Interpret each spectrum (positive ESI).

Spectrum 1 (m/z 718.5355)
86.098 : 0.031
167.954 : 0.034
184.073 : 0.819 <C5H15NO4P+>
185.078 : 0.065
265.253 : 0.054 <C18H33O+>
282.276 : 0.061
308.293 : 0.037
313.273 : 0.035
454.307 : 0.041
577.451 : 0.045
577.517 : 1.000 <C37H69O4+>
578.525 : 0.382 <C33H73NO4P+>
579.527 : 0.039
715.532 : 0.038
716.557 : 0.076
718.538 : 0.316 <precursor>
Assignment: Composition C39H77NO8P+; not identified further. Class: Glycerophospholipids. Confidence 1.00. Observed at 704 s.

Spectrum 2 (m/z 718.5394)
93.072 : 0.034
109.104 : 0.053
120.075 : 0.032
123.118 : 0.054 <C9H15+>
125.001 : 0.036
132.102 : 0.036
133.101 : 0.031
184.073 : 0.994 <C5H15NO4P+>
239.238 : 0.053 <C16H31O+>
251.233 : 0.039
265.250 : 0.034
282.282 : 0.036
308.296 : 0.061 <C20H38NO+>
309.305 : 0.041
313.268 : 0.065
325.279 : 0.031
339.293 : 0.066
383.139 : 0.035
480.335 : 0.040
538.473 : 0.033
577.517 : 1.000 <C37H69O4+>
578.520 : 0.495
579.519 : 0.117
715.578 : 0.047
716.553 : 0.096
718.544 : 0.291 <precursor>
Assignment: Composition C39H77NO8P+; not identified further. Class: Glycerophospholipids. Confidence 1.00. Observed at 700 s.

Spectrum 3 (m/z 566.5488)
83.086 : 0.031
121.099 : 0.030
141.088 : 0.037
252.266 : 0.071 <C17H34N+>
254.280 : 0.036
264.269 : 1.000 <C18H34N+>
265.268 : 0.142
266.285 : 0.046 <C18H36N+>
270.282 : 0.122
282.280 : 0.464 <C18H36NO+>
283.283 : 0.106
292.303 : 0.099
300.290 : 0.512 <C18H38NO2+>
301.294 : 0.103
310.312 : 0.112 <C20H40NO+>
483.470 : 0.030
519.524 : 0.038
530.530 : 0.081 <C36H68NO+ loss of 2 H2O>
548.542 : 0.605 <C36H70NO2+ loss of H2O>
549.549 : 0.128
550.542 : 0.073
563.494 : 0.030
564.542 : 0.030
566.550 : 0.869 <precursor>
Assignment: [M+H]+ of Cer 18:1;O2/18:0, C36H71NO3 (rule-based lipid annotation). Double-bond positions are not determined. Observed at 723 s.

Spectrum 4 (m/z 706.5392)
184.073 : 1.000 <C5H15NO4P+>
185.075 : 0.037
703.574 : 0.102
704.579 : 0.056
706.541 : 0.159 <precursor>
Assignment: Lipid: PC 30:0 (C38H76NO8P, [M+H]+). Observed at 681 s.

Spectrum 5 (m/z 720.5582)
184.073 : 1.000 <C5H15NO4P+>
185.078 : 0.064
577.518 : 0.217 <C37H69O4+>
578.519 : 0.093
685.433 : 0.094
718.540 : 0.074
720.555 : 0.448 <precursor>
Assignment: Lipid PC 31:0 (C39H78NO8P, [M+H]+); chains and positions are not fixed. Confidence 0.96. Observed at 713 s.

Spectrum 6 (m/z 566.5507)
81.072 : 0.040
83.083 : 0.033
111.119 : 0.040
135.115 : 0.033
179.140 : 0.035
252.269 : 0.180 <C17H34N+>
264.267 : 1.000 <C18H34N+>
265.271 : 0.238
266.297 : 0.039
270.276 : 0.091 <C17H36NO+>
271.249 : 0.032
271.288 : 0.036
282.279 : 0.734 <C18H36NO+>
283.280 : 0.044
292.297 : 0.068 <C20H38N+>
300.290 : 0.502 <C18H38NO2+>
301.293 : 0.186
310.306 : 0.097
312.325 : 0.058 <C20H42NO+>
313.284 : 0.034
391.210 : 0.041
548.186 : 0.033
548.471 : 0.043
548.538 : 0.595 <C36H70NO2+ loss of H2O>
549.538 : 0.260
550.544 : 0.041
564.571 : 0.039
566.549 : 0.607 <precursor>
Assignment: ceramide; Cer 18:1;O2/18:0; C36H71NO3; [M+H]+. Observed at 721 s.

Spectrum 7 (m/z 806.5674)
86.097 : 0.051 <C5H12N+>
146.982 : 0.241
184.073 : 1.000 <C5H15NO4P+>
185.077 : 0.044
601.520 : 0.065 <C39H69O4+>
602.527 : 0.041
621.482 : 0.094
623.500 : 0.180
624.503 : 0.065
745.478 : 0.054
747.496 : 0.135 <C43H72O8P+ loss of C3H9N>
748.497 : 0.097 <C42H71NO8P+ loss of C4H10>
804.552 : 0.214
806.567 : 0.673 <precursor>
Assignment: Likely formula C46H80NO8P ([M+H]+, ion C46H81NO8P+). Class: Glycerophospholipids. Confidence 0.92. Observed at 698 s.

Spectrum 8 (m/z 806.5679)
86.099 : 0.064
125.000 : 0.039
146.982 : 0.203
184.073 : 1.000 <C5H15NO4P+>
185.076 : 0.042
601.519 : 0.058 <C39H69O4+>
621.479 : 0.079 <C34H70O7P+>
622.489 : 0.031
623.499 : 0.129
624.499 : 0.044
745.477 : 0.059
747.493 : 0.155 <C43H72O8P+ loss of C3H9N>
748.501 : 0.067
804.551 : 0.278
806.566 : 0.736 <precursor>
Assignment: Likely formula C46H80NO8P ([M+H]+, ion C46H81NO8P+). Class: Glycerophospholipids. Confidence 0.93. Observed at 699 s.

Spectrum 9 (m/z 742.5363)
86.099 : 0.068
120.966 : 0.044
123.120 : 0.042
124.998 : 0.055
146.983 : 0.284 <C4H4O4P+>
164.005 : 0.068
164.994 : 0.057
176.994 : 0.078
184.073 : 1.000
308.299 : 0.066
362.265 : 0.046
444.725 : 0.043
464.279 : 0.060
537.491 : 0.078 <C34H65O4+>
559.469 : 0.155
599.523 : 0.044
603.534 : 0.266 <C37H72NaO4+>
604.543 : 0.157 <C35H75NO4P+>
605.537 : 0.074
680.479 : 0.043
681.483 : 0.055 <C37H71NaO7P+ loss of C2H7NO>
683.458 : 0.222 <C36H69NaO8P+ loss of C3H9N>
684.456 : 0.053 <C35H68NNaO8P+ loss of C4H10>
685.473 : 0.053 <C36H71NaO8P+ loss of C3H7N>
738.533 : 0.050
739.565 : 0.070
740.521 : 0.142
742.538 : 0.996 <precursor>
Assignment: Composition C39H78NNaO8P+; not identified further. Class: Glycerophospholipids. This ion alone may not settle the call. Confidence 0.90. Observed at 717 s.

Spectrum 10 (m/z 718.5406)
85.100 : 0.031
121.124 : 0.035
184.073 : 0.641 <C5H15NO4P+>
185.069 : 0.032
239.244 : 0.039
244.162 : 0.030
265.253 : 0.041 <C18H33O+>
274.161 : 0.032
308.290 : 0.036
311.217 : 0.030
313.274 : 0.084 <C19H37O3+>
316.840 : 0.047
339.289 : 0.044 <C21H39O3+>
500.287 : 0.035
559.332 : 0.033
577.420 : 0.034
577.520 : 1.000 <C37H69O4+>
578.524 : 0.414
579.523 : 0.081
714.946 : 0.036
716.557 : 0.120
Assignment: Composition C39H77NO8P+; not identified further. Class: Glycerophospholipids. Confidence 1.00. Observed at 696 s.

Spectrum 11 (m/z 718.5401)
95.087 : 0.052 <C7H11+>
97.066 : 0.034
123.114 : 0.049
124.970 : 0.032
124.999 : 0.040 <C2H6O4P+>
184.073 : 0.965 <C5H15NO4P+>
185.078 : 0.050
213.041 : 0.034
265.246 : 0.048
282.294 : 0.062
283.281 : 0.049
308.291 : 0.062 <C20H38NO+>
313.274 : 0.044 <C19H37O3+>
339.285 : 0.059
389.277 : 0.041
391.272 : 0.032
496.175 : 0.031
521.245 : 0.035
577.521 : 1.000 <C37H69O4+>
578.521 : 0.520
579.528 : 0.148
607.391 : 0.049
715.566 : 0.040
716.463 : 0.031
716.558 : 0.150
718.541 : 0.454 <precursor>
Assignment: Composition C39H77NO8P+; not identified further. Class: Glycerophospholipids. Confidence 1.00. Observed at 698 s.

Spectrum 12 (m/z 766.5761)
101.072 : 0.053
184.074 : 1.000
185.077 : 0.053
341.304 : 0.038
627.536 : 0.168 <C41H71O4+>
628.541 : 0.110 <C37H75NO4P+>
766.577 : 0.364 <precursor>
Assignment: [M+H]+ of PC O-36:5, C44H80NO7P (rule-based lipid annotation). Observed at 702 s.

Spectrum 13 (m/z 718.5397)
125.000 : 0.046 <C2H6O4P+>
179.183 : 0.033
184.073 : 1.000 <C5H15NO4P+>
185.076 : 0.033
308.293 : 0.052 <C20H38NO+>
309.295 : 0.043
417.234 : 0.035
577.519 : 0.756 <C37H69O4+>
578.522 : 0.323
579.526 : 0.062
716.559 : 0.105
718.540 : 0.401 <precursor>
Assignment: Composition C39H77NO8P+; not identified further. Class: Glycerophospholipids. Confidence 1.00. Observed at 705 s.

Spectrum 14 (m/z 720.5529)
125.000 : 0.049 <C2H6O4P+>
184.073 : 1.000 <C5H15NO4P+>
185.077 : 0.038
577.516 : 0.297
578.519 : 0.111
685.438 : 0.121
718.545 : 0.075
720.556 : 0.338 <precursor>
Assignment: phosphatidylcholine; PC 31:0; C39H78NO8P; [M+H]+. Observed at 711 s.

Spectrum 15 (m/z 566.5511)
97.103 : 0.050
109.100 : 0.046 <C8H13+>
133.104 : 0.055
149.130 : 0.043
161.135 : 0.043
231.208 : 0.047 <C17H27+>
252.266 : 0.258 <C17H34N+>
253.252 : 0.061 <C17H33O+>
254.283 : 0.081 <C17H36N+>
264.179 : 0.062
264.269 : 0.800 <C18H34N+>
265.273 : 0.243
266.267 : 0.069
282.277 : 0.560 <C18H36NO+>
283.281 : 0.257
292.297 : 0.079 <C20H38N+>
300.292 : 0.668 <C18H38NO2+>
301.289 : 0.292 <C22H37+>
310.309 : 0.080 <C20H40NO+>
313.326 : 0.057
317.291 : 0.046
530.518 : 0.081
531.533 : 0.055
548.542 : 0.965 <C36H70NO2+ loss of H2O>
549.539 : 0.271
550.551 : 0.064
564.527 : 0.044
566.551 : 1.000 <precursor>
Assignment: Level 3: Cer 18:1;O2/18:0 | C36H71NO3 | [M+H]+. Double-bond positions are not determined. Observed at 723 s.

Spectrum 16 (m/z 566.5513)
95.086 : 0.064 <C7H11+>
111.121 : 0.048
121.101 : 0.045 <C9H13+>
147.117 : 0.038
209.127 : 0.034
217.955 : 0.036
246.225 : 0.035
250.809 : 0.037
252.266 : 0.136 <C17H34N+>
264.205 : 0.043
264.269 : 1.000 <C18H34N+>
265.272 : 0.361
266.278 : 0.049
274.973 : 0.041
282.277 : 0.491 <C18H36NO+>
283.276 : 0.035
292.300 : 0.082 <C20H38N+>
300.290 : 0.421 <C18H38NO2+>
310.301 : 0.039
311.306 : 0.035
530.540 : 0.066
531.538 : 0.048
548.541 : 0.715 <C36H70NO2+ loss of H2O>
549.541 : 0.170
563.359 : 0.107
564.397 : 0.038
564.528 : 0.044
566.546 : 0.242 <precursor>
Assignment: Lipid: Cer 18:1;O2/18:0 (C36H71NO3, [M+H]+). Double-bond positions are not determined. Observed at 689 s.

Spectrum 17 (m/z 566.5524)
169.132 : 0.040
238.259 : 0.031
252.269 : 0.152 <C17H34N+>
262.244 : 0.033
263.238 : 0.073 <C18H31O+>
264.268 : 1.000 <C18H34N+>
265.270 : 0.160
270.286 : 0.047
282.277 : 0.426 <C18H36NO+>
283.279 : 0.115
284.287 : 0.048
292.301 : 0.142 <C20H38N+>
300.288 : 0.419 <C18H38NO2+>
310.307 : 0.030
449.681 : 0.032
518.528 : 0.042 <C35H68NO+ loss of CH4O2>
530.526 : 0.052 <C36H68NO+ loss of 2 H2O>
545.511 : 0.037
546.531 : 0.035
548.541 : 0.625 <C36H70NO2+ loss of H2O>
549.545 : 0.246
550.567 : 0.051
563.349 : 0.120
564.531 : 0.039
566.554 : 0.229 <precursor>
Assignment: Lipid: Cer 18:1;O2/18:0 (C36H71NO3, [M+H]+). Double-bond positions are not determined. Observed at 690 s.

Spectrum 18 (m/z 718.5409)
123.120 : 0.038
125.002 : 0.036
151.170 : 0.033
175.131 : 0.037
184.073 : 1.000 <C5H15NO4P+>
185.077 : 0.112
282.277 : 0.080 <C18H36NO+>
308.289 : 0.082
339.284 : 0.040
341.297 : 0.034
364.265 : 0.040
365.318 : 0.033
537.484 : 0.055
574.536 : 0.033
575.517 : 0.037
577.521 : 0.970 <C37H69O4+>
578.523 : 0.317
579.523 : 0.063
580.539 : 0.063
607.385 : 0.059
716.550 : 0.058
718.537 : 0.341 <precursor>
Assignment: Composition C39H77NO8P+; not identified further. Class: Glycerophospholipids. Confidence 1.00. Observed at 702 s.

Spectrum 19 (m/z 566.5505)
245.226 : 0.050 <C18H29+>
252.270 : 0.043 <C17H34N+>
253.270 : 0.038
264.270 : 1.000 <C18H34N+>
265.271 : 0.152
282.277 : 0.297 <C18H36NO+>
283.278 : 0.042
292.295 : 0.070
300.291 : 0.191 <C18H38NO2+>
312.323 : 0.031
530.522 : 0.042
531.543 : 0.080
548.537 : 0.681 <C36H70NO2+ loss of H2O>
549.536 : 0.114
550.548 : 0.069
563.362 : 0.035
564.331 : 0.032
564.537 : 0.032
566.553 : 0.245 <precursor>
Assignment: Fragments are those of a ceramide. Mass fits Cer 18:1;O2/18:0, C36H71NO3, as [M+H]+. Observed at 687 s.

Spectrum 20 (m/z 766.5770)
101.071 : 0.049
125.002 : 0.032
184.073 : 1.000 <C5H15NO4P+>
185.076 : 0.054
341.304 : 0.035
627.536 : 0.179 <C41H71O4+>
628.536 : 0.061
764.557 : 0.038
766.575 : 0.338 <precursor>
Assignment: Level 3: PC O-36:5 | C44H80NO7P | [M+H]+. Observed at 701 s.

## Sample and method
MS platform: maXis
Study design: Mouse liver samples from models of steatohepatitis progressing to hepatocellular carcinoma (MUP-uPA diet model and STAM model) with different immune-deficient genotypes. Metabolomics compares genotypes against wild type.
Run details: run type: blank
Project: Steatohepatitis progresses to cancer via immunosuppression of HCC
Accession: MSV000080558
